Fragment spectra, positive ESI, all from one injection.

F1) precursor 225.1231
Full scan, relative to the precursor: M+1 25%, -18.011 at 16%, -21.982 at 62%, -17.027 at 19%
strong (>30%): 69.070 [C5H9+ (loss of C6H8N2O3)] 70.065 [C4H8N+ (loss of C7H9NO3)] 84.044 [C4H6NO+ (loss of C7H11NO2)] 86.096 [C5H12N+ (loss of C6H5NO3)] 98.060 [C5H8NO+ (loss of C6H9NO2)] 111.056 [C5H7N2O+ (loss of C6H10O2)] 179.118 [C10H15N2O+ (loss of CH2O2)] 180.102 [C10H14NO2+ (loss of CH3NO)] 197.129 [C10H17N2O2+ (loss of CO)] 207.113 [C11H15N2O2+ (loss of H2O)]
medium (5-30%): 95.061 [C5H7N2+ (loss of C6H10O3)] 105.923 154.089 162.091 [C10H12NO+ (loss of CH5NO2)] 217.078 225.122 [C11H17N2O3+ precursor]
-> Composition C11H17N2O3+; not identified further. Observed at 99 s. Collision energy 50.

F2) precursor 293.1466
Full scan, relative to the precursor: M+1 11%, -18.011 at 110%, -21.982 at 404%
strong (>30%): 120.081 [C8H10N+ (loss of C5H12NNaO4)] 146.096 [C10H12N+ (loss of C3H10NNaO4)] 180.063 [C7H11NNaO3+ (loss of C6H11NO)] 293.148 [C13H22N2NaO4+ precursor]
medium (5-30%): 58.065 [C3H8N+] 84.045 [C4H6NO+] 86.096 [C5H12N+] 105.070 [C8H9+ (loss of C5H13N2NaO4)] 110.921 129.070 [C10H9+ (loss of C3H13N2NaO4)] 135.922
-> Likely formula C13H22N2O4 ([M+Na]+, ion C13H22N2NaO4+). Likely class: Carboxylic acids and derivatives. This ion alone may not settle the call. Observed at 100 s. Collision energy 50.

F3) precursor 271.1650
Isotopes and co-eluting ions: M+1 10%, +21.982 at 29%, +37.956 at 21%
strong (>30%): 70.065 [C4H8N+] 112.076 [C6H10NO+ (loss of C7H13NO3)]
medium (5-30%): 84.081 [C5H10N+ (loss of C8H13NO4)] 112.112 [C7H14N+ (loss of C6H9NO4)] 140.071 [C7H10NO2+ (loss of C6H13NO2)]
weak (<5%): 56.050 [C3H6N+] 86.097 158.118
-> Likely formula C13H22N2O4 ([M+H]+, ion C13H23N2O4+). Observed at 99 s. Collision energy 50.

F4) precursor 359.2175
strong (>30%): 72.081 [C4H10N+] 86.096 [C5H12N+]
medium (5-30%): 55.054 [C4H7+] 69.070 [C5H9+] 73.029 [C3H5O2+] 100.039 [C4H6NO2+] 101.023 [C4H5O3+] 112.112 [C7H14N+] 118.086 [C5H12NO2+] 128.034 [C5H6NO3+] 132.102 [C6H14NO2+] 154.085 [C8H12NO2+] 168.102 [C9H14NO2+ (loss of C8H17NO4)] 182.081 [C9H12NO3+ (loss of C8H19NO3)] 196.096 [C10H14NO3+ (loss of C7H17NO3)] 214.108 [C10H16NO4+ (loss of C7H15NO2)]
weak (<5%): 55.018 [C3H3O+] 58.065 62.903 70.065 84.044 84.081
-> Likely formula C17H30N2O6 ([M+H]+, ion C17H31N2O6+). Likely class: Carboxylic acids and derivatives. Observed at 100 s. Collision energy 50.

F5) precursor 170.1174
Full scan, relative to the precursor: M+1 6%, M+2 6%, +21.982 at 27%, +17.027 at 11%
strong (>30%): 55.054 [C4H7+ (loss of C5H9NO2)] 70.065 [C4H8N+ (loss of C5H8O2)] 83.085 [C6H11+ (loss of C3H5NO2)] 97.101 [C7H13+ (loss of C2H3NO2)] 152.071
medium (5-30%): 117.003 134.060 149.900
-> Composition C9H16NO2+; not identified further. Observed at 99 s. Collision energy 50.

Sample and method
Source: Escherichia coli
MS platform: Thermo Orbitrap Exploris 240
Material: culture supernatant
Time: 2 h
Strain: clinical isolate
Treatment: untreated growth control
Study: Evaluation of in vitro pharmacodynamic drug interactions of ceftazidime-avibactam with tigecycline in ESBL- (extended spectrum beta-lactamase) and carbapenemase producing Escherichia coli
